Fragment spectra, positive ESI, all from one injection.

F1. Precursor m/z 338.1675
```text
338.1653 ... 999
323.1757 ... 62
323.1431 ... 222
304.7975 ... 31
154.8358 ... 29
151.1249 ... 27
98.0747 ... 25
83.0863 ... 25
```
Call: No confident match or formula. RT = 6.2 min

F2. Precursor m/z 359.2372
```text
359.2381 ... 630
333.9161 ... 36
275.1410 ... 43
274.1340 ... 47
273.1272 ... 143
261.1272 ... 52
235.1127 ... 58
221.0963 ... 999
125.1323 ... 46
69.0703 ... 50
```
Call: The ion is best explained as C26H31O+. RT = 5.8 min.
Peaks:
  m/z 69.0703 C5H9+
  m/z 125.1323 C9H17+
  m/z 221.0963 C16H13O+
  m/z 235.1127 C17H15O+
  m/z 261.1272 C19H17O+ (C7H14 lost)
  m/z 273.1272 C20H17O+ (C6H14 lost)
  m/z 359.2381 C26H31O+ precursor

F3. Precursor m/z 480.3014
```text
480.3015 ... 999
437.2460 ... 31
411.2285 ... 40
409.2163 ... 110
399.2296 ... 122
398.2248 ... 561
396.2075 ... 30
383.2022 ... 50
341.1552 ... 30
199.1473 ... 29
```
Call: Unknown. RT = 6.3 min

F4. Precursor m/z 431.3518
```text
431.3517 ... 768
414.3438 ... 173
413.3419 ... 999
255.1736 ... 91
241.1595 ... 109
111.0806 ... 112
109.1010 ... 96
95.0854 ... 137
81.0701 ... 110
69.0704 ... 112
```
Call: Ion formula C28H47O3+; adduct and structure open. Estimated probability 0.99. RT = 5.7 min.
Peaks:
  m/z 69.0704 C5H9+
  m/z 81.0701 C6H9+
  m/z 95.0854 C7H11+
  m/z 109.1010 C8H13+
  m/z 111.0806 C7H11O+
  m/z 413.3419 C28H45O2+ (H2O lost)
  m/z 431.3517 C28H47O3+ precursor

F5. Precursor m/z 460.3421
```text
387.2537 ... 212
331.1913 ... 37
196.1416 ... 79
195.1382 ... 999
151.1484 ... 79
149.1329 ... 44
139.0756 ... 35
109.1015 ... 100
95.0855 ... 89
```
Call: Ion formula C28H46NO4+; adduct and structure open. Estimated probability 0.93. RT = 5.7 min.
Peaks:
  m/z 95.0855 C7H11+
  m/z 109.1015 C8H13+
  m/z 149.1329 C11H17+
  m/z 151.1484 C11H19+
  m/z 195.1382 C12H19O2+
  m/z 387.2537 C24H35O4+ (C4H11N lost)
Ranked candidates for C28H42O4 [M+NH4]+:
  CC(C)(C)c1cc(OOc2cc(C(C)(C)C)c(O)c(C(C)(C)C)c2)cc(C(C)(C)C)c1O: 0.21
  something else: 0.79

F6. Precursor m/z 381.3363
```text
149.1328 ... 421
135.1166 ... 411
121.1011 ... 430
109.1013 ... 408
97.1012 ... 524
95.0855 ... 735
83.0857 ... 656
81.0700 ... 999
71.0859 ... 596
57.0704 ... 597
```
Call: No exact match. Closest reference: FA 22:1 ([M+H]+ 339.3258), shifted by +42.0106 (+C2H2O). Likely C24H44O3, observed as [M+H]+. Treat the relationship as a lead only. RT = 5.7 min.
Peaks:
  m/z 57.0704 C4H9+
  m/z 71.0859 C5H11+
  m/z 81.0700 C6H9+
  m/z 83.0857 C6H11+
  m/z 95.0855 C7H11+
  m/z 97.1012 C7H13+
  m/z 109.1013 C8H13+
  m/z 121.1011 C9H13+
  m/z 135.1166 C10H15+
  m/z 149.1328 C11H17+

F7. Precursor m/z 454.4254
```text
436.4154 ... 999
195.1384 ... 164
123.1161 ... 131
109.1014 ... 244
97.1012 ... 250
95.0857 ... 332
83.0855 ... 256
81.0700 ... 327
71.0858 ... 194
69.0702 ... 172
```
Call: Likely formula C28H55NO3 ([M+H]+, ion C28H56NO3+). Likely class: Fatty Acyls. Estimated probability 0.84. RT = 6.2 min.
Peaks:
  m/z 69.0702 C5H9+
  m/z 71.0858 C5H11+
  m/z 81.0700 C6H9+
  m/z 83.0855 C6H11+
  m/z 95.0857 C7H11+
  m/z 97.1012 C7H13+
  m/z 109.1014 C8H13+
  m/z 123.1161 C9H15+
  m/z 195.1384 C12H19O2+
  m/z 436.4154 C28H54NO2+ (H2O lost)

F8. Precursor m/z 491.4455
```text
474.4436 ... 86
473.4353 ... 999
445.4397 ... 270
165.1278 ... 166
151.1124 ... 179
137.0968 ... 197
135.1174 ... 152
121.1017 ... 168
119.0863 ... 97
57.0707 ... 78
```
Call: Tentative composition C32H59O3+. Estimated probability 0.81. RT = 6.8 min.
Peaks:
  m/z 57.0707 C4H9+
  m/z 119.0863 C9H11+
  m/z 121.1017 C9H13+
  m/z 135.1174 C10H15+
  m/z 137.0968 C9H13O+
  m/z 151.1124 C10H15O+
  m/z 165.1278 C11H17O+
  m/z 445.4397 C31H57O+ (CH2O2 lost)
  m/z 473.4353 C32H57O2+ (H2O lost)

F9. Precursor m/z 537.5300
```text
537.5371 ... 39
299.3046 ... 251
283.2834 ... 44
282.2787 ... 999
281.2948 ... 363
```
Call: Not annotated. RT = 6.6 min

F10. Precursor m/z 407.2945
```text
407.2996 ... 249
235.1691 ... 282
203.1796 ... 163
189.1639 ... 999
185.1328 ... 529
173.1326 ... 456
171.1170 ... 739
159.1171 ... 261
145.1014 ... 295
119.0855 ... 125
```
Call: Ion formula C28H39O2+; adduct and structure open. Estimated probability 0.99. RT = 5.7 min.
Peaks:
  m/z 119.0855 C9H11+
  m/z 145.1014 C11H13+
  m/z 159.1171 C12H15+
  m/z 171.1170 C13H15+
  m/z 173.1326 C13H17+
  m/z 185.1328 C14H17+
  m/z 189.1639 C14H21+
  m/z 203.1796 C15H23+
  m/z 235.1691 C15H23O2+
  m/z 407.2996 C28H39O2+ precursor

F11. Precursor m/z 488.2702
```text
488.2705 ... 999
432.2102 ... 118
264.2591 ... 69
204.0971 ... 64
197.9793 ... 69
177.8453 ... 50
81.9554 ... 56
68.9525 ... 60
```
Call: Not annotated. RT = 6.4 min

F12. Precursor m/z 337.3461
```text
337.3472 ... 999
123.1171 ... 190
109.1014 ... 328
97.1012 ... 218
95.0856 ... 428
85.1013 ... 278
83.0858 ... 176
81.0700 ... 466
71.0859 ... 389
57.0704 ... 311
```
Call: Ion formula C23H45O+; adduct and structure open. Estimated probability 0.94. RT = 6.3 min.
Peaks:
  m/z 57.0704 C4H9+
  m/z 71.0859 C5H11+
  m/z 81.0700 C6H9+
  m/z 83.0858 C6H11+
  m/z 85.1013 C6H13+
  m/z 95.0856 C7H11+
  m/z 97.1012 C7H13+
  m/z 109.1014 C8H13+
  m/z 123.1171 C9H15+
  m/z 337.3472 C23H45O+ precursor
Ranked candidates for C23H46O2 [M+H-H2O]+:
  6-Hydroxy-4-tricosanone, CCCCCCCCCCCCCCCCCC(O)CC(=O)CCC: 0.11
  CCCCCCCCCCCCCCCCCCCC(=O)CCCO (in silico): 0.04
  something else: 0.85

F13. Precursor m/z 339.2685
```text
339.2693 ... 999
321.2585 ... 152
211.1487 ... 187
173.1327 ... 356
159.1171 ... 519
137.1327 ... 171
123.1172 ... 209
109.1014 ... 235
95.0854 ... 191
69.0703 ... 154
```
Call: Ion formula C24H35O+; adduct and structure open. Estimated probability 0.97. RT = 5.6 min.
Peaks:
  m/z 69.0703 C5H9+
  m/z 95.0854 C7H11+
  m/z 109.1014 C8H13+
  m/z 123.1172 C9H15+
  m/z 137.1327 C10H17+
  m/z 159.1171 C12H15+
  m/z 173.1327 C13H17+
  m/z 211.1487 C16H19+
  m/z 321.2585 C24H33+ (H2O lost)
  m/z 339.2693 C24H35O+ precursor

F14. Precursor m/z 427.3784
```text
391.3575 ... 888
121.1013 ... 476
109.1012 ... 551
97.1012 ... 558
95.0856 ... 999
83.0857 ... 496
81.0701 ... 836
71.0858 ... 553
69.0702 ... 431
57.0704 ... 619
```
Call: Likely formula C26H50O4 ([M+H]+, ion C26H51O4+). Estimated probability 0.96. RT = 6.1 min.
Peaks:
  m/z 57.0704 C4H9+
  m/z 69.0702 C5H9+
  m/z 71.0858 C5H11+
  m/z 81.0701 C6H9+
  m/z 83.0857 C6H11+
  m/z 95.0856 C7H11+
  m/z 97.1012 C7H13+
  m/z 109.1012 C8H13+
  m/z 121.1013 C9H13+
  m/z 391.3575 C26H47O2+ (2 H2O lost)
Ranked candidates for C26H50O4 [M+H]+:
  Hexacosanedioate, O=C(O)CCCCCCCCCCCCCCCCCCCCCCCCC(=O)O: 0.46
  something else: 0.54

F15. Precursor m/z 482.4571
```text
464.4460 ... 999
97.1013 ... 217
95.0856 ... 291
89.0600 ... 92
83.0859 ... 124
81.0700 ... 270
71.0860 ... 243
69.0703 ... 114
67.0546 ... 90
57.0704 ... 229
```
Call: Likely formula C30H59NO3 ([M+H]+, ion C30H60NO3+). Estimated probability 0.72. RT = 6.6 min.
Peaks:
  m/z 57.0704 C4H9+
  m/z 67.0546 C5H7+
  m/z 69.0703 C5H9+
  m/z 71.0860 C5H11+
  m/z 81.0700 C6H9+
  m/z 83.0859 C6H11+
  m/z 95.0856 C7H11+
  m/z 97.1013 C7H13+
  m/z 464.4460 C30H58NO2+ (H2O lost)

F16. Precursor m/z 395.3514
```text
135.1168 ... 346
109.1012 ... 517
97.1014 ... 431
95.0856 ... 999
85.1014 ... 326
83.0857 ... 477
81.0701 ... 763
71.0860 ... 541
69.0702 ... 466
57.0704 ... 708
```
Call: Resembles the [M+H]+ spectrum of FA 22:1 (m/z 339.3258); the precursor differs by +C3H4O. So [M+H]+ of C25H46O3. The link is tentative. RT = 5.9 min.
Peaks:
  m/z 57.0704 C4H9+
  m/z 69.0702 C5H9+
  m/z 71.0860 C5H11+
  m/z 81.0701 C6H9+
  m/z 83.0857 C6H11+
  m/z 85.1014 C6H13+
  m/z 95.0856 C7H11+
  m/z 97.1014 C7H13+
  m/z 109.1012 C8H13+
  m/z 135.1168 C10H15+

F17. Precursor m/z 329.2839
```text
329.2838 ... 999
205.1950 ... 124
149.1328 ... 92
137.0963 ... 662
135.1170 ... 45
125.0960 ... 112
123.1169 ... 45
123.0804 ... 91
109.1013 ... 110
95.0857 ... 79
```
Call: Ion formula C23H37O+; adduct and structure open. Estimated probability 0.99. RT = 5.8 min.
Peaks:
  m/z 95.0857 C7H11+
  m/z 109.1013 C8H13+
  m/z 123.0804 C8H11O+
  m/z 123.1169 C9H15+
  m/z 125.0960 C8H13O+
  m/z 135.1170 C10H15+
  m/z 137.0963 C9H13O+
  m/z 149.1328 C11H17+
  m/z 205.1950 C15H25+
  m/z 329.2838 C23H37O+ precursor

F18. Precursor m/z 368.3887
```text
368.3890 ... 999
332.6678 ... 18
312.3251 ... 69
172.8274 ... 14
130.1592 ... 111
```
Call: Ion formula C24H50NO+; adduct and structure open. Estimated probability 0.99. RT = 6.7 min.
Peaks:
  m/z 130.1592 C8H20N+
  m/z 312.3251 C20H42NO+ (C4H8 lost)
  m/z 368.3890 C24H50NO+ precursor

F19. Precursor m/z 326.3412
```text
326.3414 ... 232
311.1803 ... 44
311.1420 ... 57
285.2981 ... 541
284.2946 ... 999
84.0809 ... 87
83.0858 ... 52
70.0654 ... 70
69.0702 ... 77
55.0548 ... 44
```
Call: Ion formula C21H44NO+; adduct and structure open. Estimated probability 0.98. RT = 6.2 min.
Peaks:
  m/z 55.0548 C4H7+
  m/z 69.0702 C5H9+
  m/z 70.0654 C4H8N+
  m/z 83.0858 C6H11+
  m/z 84.0809 C5H10N+
  m/z 284.2946 C18H38NO+ (C3H6 lost)
  m/z 326.3414 C21H44NO+ precursor

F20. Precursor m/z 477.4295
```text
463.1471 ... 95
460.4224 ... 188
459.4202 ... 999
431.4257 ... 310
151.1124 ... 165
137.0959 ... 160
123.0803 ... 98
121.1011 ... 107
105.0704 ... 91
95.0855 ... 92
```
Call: Tentative composition C31H57O3+. Estimated probability 0.78. RT = 6.6 min.
Peaks:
  m/z 95.0855 C7H11+
  m/z 105.0704 C8H9+
  m/z 121.1011 C9H13+
  m/z 123.0803 C8H11O+
  m/z 137.0959 C9H13O+
  m/z 151.1124 C10H15O+
  m/z 431.4257 C30H55O+ (CH2O2 lost)
  m/z 459.4202 C31H55O2+ (H2O lost)

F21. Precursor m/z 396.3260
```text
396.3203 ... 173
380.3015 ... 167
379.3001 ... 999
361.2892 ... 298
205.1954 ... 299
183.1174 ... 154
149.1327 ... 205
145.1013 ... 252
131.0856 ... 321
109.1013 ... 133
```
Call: Ion formula C27H42NO+; adduct and structure open. Estimated probability 0.98. RT = 6.0 min.
Peaks:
  m/z 109.1013 C8H13+
  m/z 131.0856 C10H11+
  m/z 145.1013 C11H13+
  m/z 149.1327 C11H17+
  m/z 183.1174 C14H15+
  m/z 205.1954 C15H25+
  m/z 361.2892 C27H37+ (H2O + NH3 lost)
  m/z 379.3001 C27H39O+ (NH3 lost)

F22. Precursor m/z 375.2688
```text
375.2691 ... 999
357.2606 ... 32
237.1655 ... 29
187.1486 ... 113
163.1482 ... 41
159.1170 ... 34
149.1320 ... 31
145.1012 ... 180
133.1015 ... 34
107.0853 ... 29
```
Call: Tentative composition C27H35O+. Estimated probability 0.51. RT = 5.7 min.
Peaks:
  m/z 107.0853 C8H11+
  m/z 133.1015 C10H13+
  m/z 145.1012 C11H13+
  m/z 149.1320 C11H17+
  m/z 159.1170 C12H15+
  m/z 163.1482 C12H19+
  m/z 187.1486 C14H19+
  m/z 237.1655 C18H21+
  m/z 375.2691 C27H35O+ precursor

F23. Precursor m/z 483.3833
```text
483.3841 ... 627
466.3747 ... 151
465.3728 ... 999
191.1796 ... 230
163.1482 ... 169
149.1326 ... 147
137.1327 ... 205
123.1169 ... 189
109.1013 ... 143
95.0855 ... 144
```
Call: Likely formula C32H50O3 ([M+H]+, ion C32H51O3+). Estimated probability 0.93. RT = 6.0 min.
Peaks:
  m/z 95.0855 C7H11+
  m/z 109.1013 C8H13+
  m/z 123.1169 C9H15+
  m/z 137.1327 C10H17+
  m/z 149.1326 C11H17+
  m/z 163.1482 C12H19+
  m/z 191.1796 C14H23+
  m/z 465.3728 C32H49O2+ (H2O lost)
  m/z 483.3841 C32H51O3+ precursor
Ranked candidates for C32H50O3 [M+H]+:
  C=C(C)C1CCC2(C=CC(=O)O)CCC3(C)C(CCC4C5(C)CCC(O)C(C)(C)C5CCC43C)C12: 0.10
  CCC(=O)C12CCC3(C)C(CCC4C5(C)CCC(O)C(C)(C)C5CCC43C)C1=C(C(C)C)C(=O)C2: 0.04
  something else: 0.86

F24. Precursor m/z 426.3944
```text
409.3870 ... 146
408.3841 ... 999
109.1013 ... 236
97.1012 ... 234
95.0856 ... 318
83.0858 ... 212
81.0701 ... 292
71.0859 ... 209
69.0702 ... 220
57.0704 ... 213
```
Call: Likely formula C26H51NO3 ([M+H]+, ion C26H52NO3+). Estimated probability 0.92. RT = 5.9 min.
Peaks:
  m/z 57.0704 C4H9+
  m/z 69.0702 C5H9+
  m/z 71.0859 C5H11+
  m/z 81.0701 C6H9+
  m/z 83.0858 C6H11+
  m/z 95.0856 C7H11+
  m/z 97.1012 C7H13+
  m/z 109.1013 C8H13+
  m/z 408.3841 C26H50NO2+ (H2O lost)
Ranked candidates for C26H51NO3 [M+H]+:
  26-amino-26-oxohexacosanoic acid, NC(=O)CCCCCCCCCCCCCCCCCCCCCCCCC(=O)O: 0.30
  5-carbamoyl-2-decylpentadecanoic acid, CCCCCCCCCCC(CCC(CCCCCCCCCC)C(=O)O)C(N)=O: 0.03
  something else: 0.67

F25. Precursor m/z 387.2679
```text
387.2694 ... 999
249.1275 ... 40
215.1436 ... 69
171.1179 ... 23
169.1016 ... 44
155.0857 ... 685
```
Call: Tentative composition C28H35O+. Estimated probability 0.55. RT = 5.7 min.
Peaks:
  m/z 155.0857 C12H11+
  m/z 169.1016 C13H13+
  m/z 215.1436 C15H19O+
  m/z 249.1275 C18H17O+
  m/z 387.2694 C28H35O+ precursor

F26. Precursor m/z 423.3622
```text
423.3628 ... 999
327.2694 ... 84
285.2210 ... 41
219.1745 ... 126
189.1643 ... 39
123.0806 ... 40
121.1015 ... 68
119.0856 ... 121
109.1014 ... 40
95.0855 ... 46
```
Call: Ion formula C30H47O+; adduct and structure open. Estimated probability 0.99. RT = 6.7 min.
Peaks:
  m/z 95.0855 C7H11+
  m/z 109.1014 C8H13+
  m/z 119.0856 C9H11+
  m/z 121.1015 C9H13+
  m/z 123.0806 C8H11O+
  m/z 189.1643 C14H21+
  m/z 219.1745 C15H23O+
  m/z 285.2210 C20H29O+
  m/z 327.2694 C23H35O+ (C7H12 lost)
  m/z 423.3628 C30H47O+ precursor

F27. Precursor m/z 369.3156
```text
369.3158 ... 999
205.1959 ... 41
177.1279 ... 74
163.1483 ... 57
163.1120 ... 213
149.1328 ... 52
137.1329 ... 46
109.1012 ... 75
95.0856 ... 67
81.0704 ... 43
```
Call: The ion is best explained as C26H41O+. RT = 6.3 min.
Peaks:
  m/z 81.0704 C6H9+
  m/z 95.0856 C7H11+
  m/z 109.1012 C8H13+
  m/z 137.1329 C10H17+
  m/z 149.1328 C11H17+
  m/z 163.1120 C11H15O+
  m/z 163.1483 C12H19+
  m/z 177.1279 C12H17O+
  m/z 205.1959 C15H25+
  m/z 369.3158 C26H41O+ precursor

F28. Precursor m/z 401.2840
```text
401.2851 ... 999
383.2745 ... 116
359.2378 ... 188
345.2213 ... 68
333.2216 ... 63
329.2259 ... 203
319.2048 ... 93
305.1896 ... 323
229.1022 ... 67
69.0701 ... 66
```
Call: Level 4: C29H37O+. RT = 6.2 min.
Peaks:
  m/z 69.0701 C5H9+
  m/z 229.1022 C18H13+
  m/z 305.1896 C22H25O+ (C7H12 lost)
  m/z 319.2048 C23H27O+ (C6H10 lost)
  m/z 329.2259 C25H29+ (C4H8O lost)
  m/z 333.2216 C24H29O+ (C5H8 lost)
  m/z 345.2213 C25H29O+ (C4H8 lost)
  m/z 359.2378 C26H31O+ (C3H6 lost)
  m/z 383.2745 C29H35+ (H2O lost)
  m/z 401.2851 C29H37O+ precursor

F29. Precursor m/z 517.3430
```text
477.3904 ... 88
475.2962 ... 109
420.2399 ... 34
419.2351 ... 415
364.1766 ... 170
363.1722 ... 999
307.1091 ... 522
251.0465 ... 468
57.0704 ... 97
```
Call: Likely formula C31H49O4P ([M+H]+, ion C31H50O4P+). Likely class: Organic phosphoric acids and derivatives. Estimated probability 0.94. RT = 6.3 min.
Peaks:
  m/z 57.0704 C4H9+
  m/z 251.0465 C12H12O4P+
  m/z 307.1091 C16H20O4P+
  m/z 363.1722 C20H28O4P+
  m/z 419.2351 C24H36O4P+ (C7H14 lost)
  m/z 475.2962 C28H44O4P+ (C3H6 lost)
Ranked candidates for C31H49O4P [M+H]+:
  CC(C)OP(=O)(Oc1ccc(C(C)(C)C)cc1C(C)(C)C)Oc1ccc(C(C)(C)C)cc1C(C)(C)C (in silico): 0.14
  CCCOP(=O)(Oc1ccc(C(C)(C)C)cc1C(C)(C)C)Oc1ccc(C(C)(C)C)cc1C(C)(C)C (in silico): 0.06
  something else: 0.80

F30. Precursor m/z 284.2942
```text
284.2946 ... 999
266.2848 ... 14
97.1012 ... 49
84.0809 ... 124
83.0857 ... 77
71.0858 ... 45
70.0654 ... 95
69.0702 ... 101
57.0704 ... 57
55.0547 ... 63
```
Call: Likely formula C18H37NO ([M+H]+, ion C18H38NO+). Estimated probability 0.90. RT = 6.1 min.
Peaks:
  m/z 55.0547 C4H7+
  m/z 57.0704 C4H9+
  m/z 69.0702 C5H9+
  m/z 70.0654 C4H8N+
  m/z 71.0858 C5H11+
  m/z 83.0857 C6H11+
  m/z 84.0809 C5H10N+
  m/z 97.1012 C7H13+
  m/z 266.2848 C18H36N+ (H2O lost)
  m/z 284.2946 C18H38NO+ precursor
Ranked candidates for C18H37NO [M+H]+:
  N-octadecylidenehydroxylamine, CCCCCCCCCCCCCCCCCC=NO: 0.18
  something else: 0.82

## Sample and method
Source given for the study: environmental samples
MS platform: Q Exactive
Preparation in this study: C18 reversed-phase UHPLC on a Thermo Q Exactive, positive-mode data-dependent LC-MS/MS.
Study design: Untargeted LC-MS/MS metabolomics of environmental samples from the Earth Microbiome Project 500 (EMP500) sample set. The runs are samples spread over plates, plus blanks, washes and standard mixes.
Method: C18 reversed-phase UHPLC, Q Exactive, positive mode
Data set: EMP 500 Metabolomics
Repository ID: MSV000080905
